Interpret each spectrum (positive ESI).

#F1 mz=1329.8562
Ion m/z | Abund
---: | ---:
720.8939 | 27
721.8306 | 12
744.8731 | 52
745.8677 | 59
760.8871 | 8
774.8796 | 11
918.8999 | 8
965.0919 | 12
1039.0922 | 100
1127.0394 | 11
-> Unknown. Retention time: 57.8 min.

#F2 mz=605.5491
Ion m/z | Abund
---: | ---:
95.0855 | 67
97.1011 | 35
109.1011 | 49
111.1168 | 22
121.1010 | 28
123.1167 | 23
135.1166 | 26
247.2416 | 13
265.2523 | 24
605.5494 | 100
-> The ion is C39H73O4+. Class: Glycerolipids. Retention time: 56.6 min.
Peak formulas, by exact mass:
605.5494: precursor
265.2523: C18H33O+
247.2416: C18H31+
135.1166: C10H15+
123.1167: C9H15+
121.1010: C9H13+
111.1168: C8H15+
109.1011: C8H13+
97.1011: C7H13+
95.0855: C7H11+

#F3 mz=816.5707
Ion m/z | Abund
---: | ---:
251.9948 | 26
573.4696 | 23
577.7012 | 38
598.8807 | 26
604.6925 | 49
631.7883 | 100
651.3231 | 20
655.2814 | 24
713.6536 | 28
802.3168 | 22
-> Unknown. Retention time: 56.5 min.

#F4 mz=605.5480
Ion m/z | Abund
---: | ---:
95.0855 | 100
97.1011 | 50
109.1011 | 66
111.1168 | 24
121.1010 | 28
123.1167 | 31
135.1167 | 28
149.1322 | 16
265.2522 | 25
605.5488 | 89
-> C39H73O4+; most likely C39H74O5 as [M+H-H2O]+. No structure assigned. Retention time: 59.3 min.
Peak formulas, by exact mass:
605.5488: precursor
265.2522: C18H33O+
149.1322: C11H17+
135.1167: C10H15+
123.1167: C9H15+
121.1010: C9H13+
111.1168: C8H15+
109.1011: C8H13+
97.1011: C7H13+
95.0855: C7H11+

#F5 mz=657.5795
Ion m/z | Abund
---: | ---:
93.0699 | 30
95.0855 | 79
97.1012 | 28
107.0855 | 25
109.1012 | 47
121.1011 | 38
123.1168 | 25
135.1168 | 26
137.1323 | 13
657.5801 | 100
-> C43H77O4+; most likely C43H78O5 as [M+H-H2O]+. No structure assigned. Class: Glycerolipids. Retention time: 60.8 min.
Peak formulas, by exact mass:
657.5801: precursor
137.1323: C10H17+
135.1168: C10H15+
123.1168: C9H15+
121.1011: C9H13+
109.1012: C8H13+
107.0855: C8H11+
97.1012: C7H13+
95.0855: C7H11+
93.0699: C7H9+

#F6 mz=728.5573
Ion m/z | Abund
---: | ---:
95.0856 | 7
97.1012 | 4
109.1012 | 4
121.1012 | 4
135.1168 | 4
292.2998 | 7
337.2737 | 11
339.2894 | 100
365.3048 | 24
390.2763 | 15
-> C41H79NO7P+; most likely C41H78NO7P as [M+H]+. No structure assigned. Retention time: 60.9 min.
Peak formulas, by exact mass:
390.2763: C20H41NO4P+
365.3048: C23H41O3+
339.2894: C21H39O3+
337.2737: C21H37O3+
292.2998: C20H38N+
135.1168: C10H15+
121.1012: C9H13+
109.1012: C8H13+
95.0856: C7H11+

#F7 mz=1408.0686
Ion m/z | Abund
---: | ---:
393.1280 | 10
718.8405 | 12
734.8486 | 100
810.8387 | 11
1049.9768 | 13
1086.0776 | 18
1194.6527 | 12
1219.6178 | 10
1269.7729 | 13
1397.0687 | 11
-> Unassigned. Retention time: 55.7 min.

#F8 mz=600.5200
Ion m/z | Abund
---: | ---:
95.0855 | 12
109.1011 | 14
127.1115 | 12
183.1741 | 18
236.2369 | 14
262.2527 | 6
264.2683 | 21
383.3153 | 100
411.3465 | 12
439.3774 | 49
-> The ion is C35H70NO6+. Retention time: 60.5 min.
Peak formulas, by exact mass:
439.3774: C27H51O4+
411.3465: C25H47O4+
383.3153: C23H43O4+
264.2683: C18H34N+
262.2527: C18H32N+
236.2369: C16H30N+
183.1741: C12H23O+
127.1115: C8H15O+
109.1011: C8H13+
95.0855: C7H11+

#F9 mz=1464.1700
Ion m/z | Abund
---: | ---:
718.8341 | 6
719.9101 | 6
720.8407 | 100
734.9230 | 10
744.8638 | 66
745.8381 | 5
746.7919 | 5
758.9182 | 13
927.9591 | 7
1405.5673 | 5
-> No annotation. Retention time: 57.9 min.

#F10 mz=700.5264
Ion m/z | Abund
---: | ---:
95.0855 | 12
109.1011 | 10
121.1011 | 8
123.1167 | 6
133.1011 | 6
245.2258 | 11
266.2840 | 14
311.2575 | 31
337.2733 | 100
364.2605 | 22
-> [M+H]+ of C39H74NO7P. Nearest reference: PE O-34:3; the fit is partial. Retention time: 57.3 min.
Peak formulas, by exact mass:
364.2605: C18H39NO4P+
337.2733: C21H37O3+
266.2840: C18H36N+
245.2258: C18H29+
133.1011: C10H13+
123.1167: C9H15+
121.1011: C9H13+
109.1011: C8H13+
95.0855: C7H11+

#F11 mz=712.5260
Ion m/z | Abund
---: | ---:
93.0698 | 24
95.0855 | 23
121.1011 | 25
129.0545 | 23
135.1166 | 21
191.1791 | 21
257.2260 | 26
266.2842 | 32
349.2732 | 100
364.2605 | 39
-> The ion is C40H75NO7P+. Retention time: 56.9 min.
Peak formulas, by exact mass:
364.2605: C18H39NO4P+
349.2732: C22H37O3+
266.2842: C18H36N+
257.2260: C19H29+
191.1791: C14H23+
135.1166: C10H15+
129.0545: C6H9O3+
121.1011: C9H13+
95.0855: C7H11+
93.0698: C7H9+

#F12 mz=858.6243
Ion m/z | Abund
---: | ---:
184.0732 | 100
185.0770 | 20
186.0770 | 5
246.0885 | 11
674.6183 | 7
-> No confident match or formula. Retention time: 60.8 min.

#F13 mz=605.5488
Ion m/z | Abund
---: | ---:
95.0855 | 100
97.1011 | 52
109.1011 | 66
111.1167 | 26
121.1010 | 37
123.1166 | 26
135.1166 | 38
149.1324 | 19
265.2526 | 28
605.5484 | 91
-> C39H73O4+; most likely C39H74O5 as [M+H-H2O]+. No structure assigned. Retention time: 60.2 min.
Peak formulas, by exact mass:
605.5484: precursor
265.2526: C18H33O+
149.1324: C11H17+
135.1166: C10H15+
123.1166: C9H15+
121.1010: C9H13+
111.1167: C8H15+
109.1011: C8H13+
97.1011: C7H13+
95.0855: C7H11+

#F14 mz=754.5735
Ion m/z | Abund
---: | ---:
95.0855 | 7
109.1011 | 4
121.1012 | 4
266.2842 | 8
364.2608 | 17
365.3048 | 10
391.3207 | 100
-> The ion is C43H81NO7P+. Class: Glycerophospholipids. Retention time: 60.0 min.
Peak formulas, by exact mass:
391.3207: C25H43O3+
365.3048: C23H41O3+
364.2608: C18H39NO4P+
266.2842: C18H36N+
109.1011: C8H13+
95.0855: C7H11+

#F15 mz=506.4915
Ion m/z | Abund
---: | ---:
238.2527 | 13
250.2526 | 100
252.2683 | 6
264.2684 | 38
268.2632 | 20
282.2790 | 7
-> Level 3: Cer 33:1;O2 | C33H65NO3 | [M+H-H2O]+. Retention time: 55.2 min.
Peak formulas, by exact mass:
282.2790: C18H36NO+
268.2632: C17H34NO+
264.2684: C18H34N+
252.2683: C17H34N+
250.2526: C17H32N+
238.2527: C16H32N+

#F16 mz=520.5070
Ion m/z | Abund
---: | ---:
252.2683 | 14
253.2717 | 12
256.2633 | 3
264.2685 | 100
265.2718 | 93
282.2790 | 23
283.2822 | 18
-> ceramide; Cer 18:1;O2/16:0; C34H67NO3; [M+H-H2O]+. Retention time: 56.6 min.
Peak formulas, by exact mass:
282.2790: C18H36NO+
264.2685: C18H34N+
252.2683: C17H34N+

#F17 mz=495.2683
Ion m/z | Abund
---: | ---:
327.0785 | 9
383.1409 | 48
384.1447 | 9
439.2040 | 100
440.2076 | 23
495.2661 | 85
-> The ion is C30H40O4P+. Retention time: 59.5 min.
Peak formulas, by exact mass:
495.2661: precursor
439.2040: C26H32O4P+ loss of C4H8
383.1409: C22H24O4P+
327.0785: C18H16O4P+

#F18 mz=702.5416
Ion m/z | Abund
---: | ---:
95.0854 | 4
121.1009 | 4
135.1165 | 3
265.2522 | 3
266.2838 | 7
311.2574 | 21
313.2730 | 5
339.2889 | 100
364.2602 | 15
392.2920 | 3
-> C39H77NO7P+; most likely C39H76NO7P as [M+H]+. No structure assigned. Retention time: 59.2 min.
Peak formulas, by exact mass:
364.2602: C18H39NO4P+
339.2889: C21H39O3+
313.2730: C19H37O3+
311.2574: C19H35O3+
266.2838: C18H36N+

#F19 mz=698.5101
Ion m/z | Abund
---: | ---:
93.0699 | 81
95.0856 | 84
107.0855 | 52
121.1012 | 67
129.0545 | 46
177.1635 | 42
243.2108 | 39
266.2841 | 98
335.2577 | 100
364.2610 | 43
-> The ion is C39H73NO7P+. Retention time: 55.8 min.
Peak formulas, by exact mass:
335.2577: C21H35O3+
266.2841: C18H36N+
243.2108: C18H27+
177.1635: C13H21+
129.0545: C6H9O3+
121.1012: C9H13+
107.0855: C8H11+
95.0856: C7H11+
93.0699: C7H9+

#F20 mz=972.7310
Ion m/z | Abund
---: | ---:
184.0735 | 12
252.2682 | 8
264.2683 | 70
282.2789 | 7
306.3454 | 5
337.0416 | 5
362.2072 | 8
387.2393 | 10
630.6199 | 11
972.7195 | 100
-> C54H102NO13+; most likely C54H101NO13 as [M+H]+. No structure assigned. Class: Sphingolipids. Retention time: 60.7 min.
Peak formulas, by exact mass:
630.6199: C42H80NO2+
387.2393: C20H35O7+
362.2072: C21H30O5+•
337.0416: C11H13O12+
282.2789: C18H36NO+
264.2683: C18H34N+
252.2682: C17H34N+
184.0735: C9H12O4+•

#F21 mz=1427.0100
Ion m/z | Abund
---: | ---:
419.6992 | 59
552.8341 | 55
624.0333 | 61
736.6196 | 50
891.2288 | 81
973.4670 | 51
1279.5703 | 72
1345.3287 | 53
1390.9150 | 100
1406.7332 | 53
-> No annotation. Retention time: 59.6 min.

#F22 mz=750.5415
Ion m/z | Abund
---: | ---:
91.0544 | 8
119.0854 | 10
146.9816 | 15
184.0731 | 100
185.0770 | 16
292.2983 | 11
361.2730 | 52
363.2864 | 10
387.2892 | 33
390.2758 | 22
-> The ion is C43H77NO7P+. Retention time: 56.4 min.
Peak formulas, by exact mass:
390.2758: C20H41NO4P+
387.2892: C25H39O3+
361.2730: C23H37O3+
292.2983: C20H38N+
184.0731: C5H15NO4P+
119.0854: C9H11+
91.0544: C7H7+

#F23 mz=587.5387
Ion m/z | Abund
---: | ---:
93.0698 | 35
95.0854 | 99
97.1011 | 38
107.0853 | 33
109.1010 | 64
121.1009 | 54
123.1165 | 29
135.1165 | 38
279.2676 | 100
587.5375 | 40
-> Ion formula probably C39H71O3+. Retention time: 59.2 min.
Peak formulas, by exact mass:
587.5375: precursor
279.2676: C19H35O+
135.1165: C10H15+
123.1165: C9H15+
121.1009: C9H13+
109.1010: C8H13+
107.0853: C8H11+
97.1011: C7H13+
95.0854: C7H11+
93.0698: C7H9+

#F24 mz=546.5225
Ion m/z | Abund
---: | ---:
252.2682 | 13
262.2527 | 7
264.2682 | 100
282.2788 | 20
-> Fragments are those of a ceramide. Mass fits Cer 18:1;O2/18:1, C36H69NO3, as [M+H-H2O]+. Retention time: 57.5 min.
Peak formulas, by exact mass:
282.2788: C18H36NO+
264.2682: C18H34N+
262.2527: C18H32N+
252.2682: C17H34N+

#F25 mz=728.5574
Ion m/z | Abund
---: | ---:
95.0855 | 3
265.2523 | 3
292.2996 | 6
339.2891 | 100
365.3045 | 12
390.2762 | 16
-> C41H79NO7P+; most likely C41H78NO7P as [M+H]+. No structure assigned. Retention time: 58.9 min.
Peak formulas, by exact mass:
390.2762: C20H41NO4P+
365.3045: C23H41O3+
339.2891: C21H39O3+
292.2996: C20H38N+

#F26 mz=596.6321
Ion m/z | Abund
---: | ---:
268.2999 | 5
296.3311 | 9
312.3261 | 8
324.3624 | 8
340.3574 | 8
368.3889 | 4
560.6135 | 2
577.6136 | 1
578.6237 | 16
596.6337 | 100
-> C39H82NO2+; most likely C39H81NO2 as [M+H]+. No structure assigned. Retention time: 60.7 min.
Peak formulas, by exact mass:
596.6337: precursor
578.6237: C39H80NO+ loss of H2O
560.6135: C39H78N+ loss of 2 H2O
368.3889: C24H50NO+
340.3574: C22H46NO+
324.3624: C22H46N+
312.3261: C20H42NO+
296.3311: C20H42N+
268.2999: C18H38N+

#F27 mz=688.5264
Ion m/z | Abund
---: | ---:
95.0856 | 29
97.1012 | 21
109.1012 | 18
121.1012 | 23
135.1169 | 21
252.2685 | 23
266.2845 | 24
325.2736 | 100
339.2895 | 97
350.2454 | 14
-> C38H75NO7P+; most likely C38H74NO7P as [M+H]+. No structure assigned. Retention time: 57.1 min.
Peak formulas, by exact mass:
350.2454: C17H37NO4P+
339.2895: C21H39O3+
325.2736: C20H37O3+
266.2845: C18H36N+
252.2685: C17H34N+
135.1169: C10H15+
121.1012: C9H13+
109.1012: C8H13+
97.1012: C7H13+
95.0856: C7H11+

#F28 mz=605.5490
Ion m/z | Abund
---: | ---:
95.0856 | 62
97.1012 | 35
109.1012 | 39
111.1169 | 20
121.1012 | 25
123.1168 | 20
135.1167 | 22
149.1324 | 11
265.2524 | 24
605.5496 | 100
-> C39H73O4+; most likely C39H74O5 as [M+H-H2O]+. No structure assigned. Retention time: 55.6 min.
Peak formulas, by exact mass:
605.5496: precursor
265.2524: C18H33O+
149.1324: C11H17+
135.1167: C10H15+
123.1168: C9H15+
121.1012: C9H13+
111.1169: C8H15+
109.1012: C8H13+
97.1012: C7H13+
95.0856: C7H11+

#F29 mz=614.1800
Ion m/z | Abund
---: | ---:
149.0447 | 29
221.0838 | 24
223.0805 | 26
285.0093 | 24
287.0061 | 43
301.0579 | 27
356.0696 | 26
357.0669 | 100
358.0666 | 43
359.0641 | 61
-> No confident match or formula. Retention time: 59.3 min.

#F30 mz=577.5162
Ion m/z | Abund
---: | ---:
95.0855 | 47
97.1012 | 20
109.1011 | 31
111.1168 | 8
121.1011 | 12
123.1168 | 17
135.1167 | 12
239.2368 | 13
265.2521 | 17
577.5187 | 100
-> The ion is C37H69O4+. Class: Glycerolipids. Retention time: 56.6 min.
Peak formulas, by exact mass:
577.5187: precursor
265.2521: C18H33O+
239.2368: C16H31O+
135.1167: C10H15+
123.1168: C9H15+
121.1011: C9H13+
111.1168: C8H15+
109.1011: C8H13+
97.1012: C7H13+
95.0855: C7H11+

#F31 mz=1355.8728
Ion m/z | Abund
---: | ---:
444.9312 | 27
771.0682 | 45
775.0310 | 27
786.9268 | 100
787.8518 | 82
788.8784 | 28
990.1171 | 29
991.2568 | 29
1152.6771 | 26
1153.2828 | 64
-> Not annotated. Retention time: 57.7 min.

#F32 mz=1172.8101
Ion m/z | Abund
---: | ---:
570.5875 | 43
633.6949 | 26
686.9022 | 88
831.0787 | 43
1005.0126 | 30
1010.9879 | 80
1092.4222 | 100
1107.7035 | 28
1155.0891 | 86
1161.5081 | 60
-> Unknown. Retention time: 60.7 min.

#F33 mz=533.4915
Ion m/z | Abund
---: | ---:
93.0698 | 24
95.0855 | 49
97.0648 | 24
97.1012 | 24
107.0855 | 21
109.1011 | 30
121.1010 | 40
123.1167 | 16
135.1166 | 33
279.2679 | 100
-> The ion is C35H65O3+. Retention time: 55.7 min.
Peak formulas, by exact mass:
279.2679: C19H35O+
135.1166: C10H15+
123.1167: C9H15+
121.1010: C9H13+
109.1011: C8H13+
107.0855: C8H11+
97.1012: C7H13+
97.0648: C6H9O+
95.0855: C7H11+
93.0698: C7H9+

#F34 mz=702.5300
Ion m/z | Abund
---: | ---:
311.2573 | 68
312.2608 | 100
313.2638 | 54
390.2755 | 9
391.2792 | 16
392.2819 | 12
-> Not annotated. Retention time: 56.0 min.

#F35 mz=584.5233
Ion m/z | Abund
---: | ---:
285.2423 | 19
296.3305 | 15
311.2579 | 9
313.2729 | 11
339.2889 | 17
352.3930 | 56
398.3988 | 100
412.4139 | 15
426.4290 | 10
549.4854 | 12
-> The ion is C35H70NO5+. Retention time: 59.2 min.
Peak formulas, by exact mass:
549.4854: C35H65O4+ loss of H2O + NH3
426.4290: C27H56NO2+
412.4139: C26H54NO2+
398.3988: C25H52NO2+
352.3930: C24H50N+
339.2889: C21H39O3+
313.2729: C19H37O3+
311.2579: C19H35O3+
296.3305: C20H42N+
285.2423: C17H33O3+

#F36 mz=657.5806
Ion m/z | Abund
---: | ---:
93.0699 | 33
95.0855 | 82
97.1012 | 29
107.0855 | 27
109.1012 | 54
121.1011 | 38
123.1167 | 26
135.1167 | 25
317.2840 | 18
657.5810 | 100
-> C43H77O4+; most likely C43H78O5 as [M+H-H2O]+. No structure assigned. Retention time: 55.3 min.
Peak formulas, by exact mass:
657.5810: precursor
317.2840: C22H37O+
135.1167: C10H15+
123.1167: C9H15+
121.1011: C9H13+
109.1012: C8H13+
107.0855: C8H11+
97.1012: C7H13+
95.0855: C7H11+
93.0699: C7H9+

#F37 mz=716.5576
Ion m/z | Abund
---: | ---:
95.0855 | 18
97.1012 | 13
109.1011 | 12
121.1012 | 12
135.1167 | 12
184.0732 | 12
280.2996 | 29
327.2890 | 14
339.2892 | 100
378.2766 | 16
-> The ion is C40H79NO7P+. Retention time: 59.2 min.
Peak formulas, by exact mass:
339.2892: C21H39O3+
327.2890: C20H39O3+
280.2996: C19H38N+
184.0732: C5H15NO4P+
135.1167: C10H15+
121.1012: C9H13+
109.1011: C8H13+
97.1012: C7H13+
95.0855: C7H11+

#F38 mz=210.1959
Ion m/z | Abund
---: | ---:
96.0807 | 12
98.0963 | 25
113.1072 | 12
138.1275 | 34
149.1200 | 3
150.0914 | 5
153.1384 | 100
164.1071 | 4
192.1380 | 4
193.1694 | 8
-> C12H24N3+; most likely C12H23N3 as [M+H]+. No structure assigned. Retention time: 60.3 min.
Peak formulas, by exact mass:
193.1694: C12H21N2+ loss of NH3
153.1384: C9H17N2+ loss of C3H7N
138.1275: C9H16N+ loss of C3H8N2
113.1072: C6H13N2+ loss of C6H11N
98.0963: C6H12N+
96.0807: C6H10N+

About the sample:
Sample origin: Homo sapiens
Mass spectrometer: LTQ Orbitrap Velos
Time: 0 h
Treatment: icMERS-CoV infection
Method: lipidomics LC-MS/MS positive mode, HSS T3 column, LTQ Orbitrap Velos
Material: primary human airway epithelial cells
Data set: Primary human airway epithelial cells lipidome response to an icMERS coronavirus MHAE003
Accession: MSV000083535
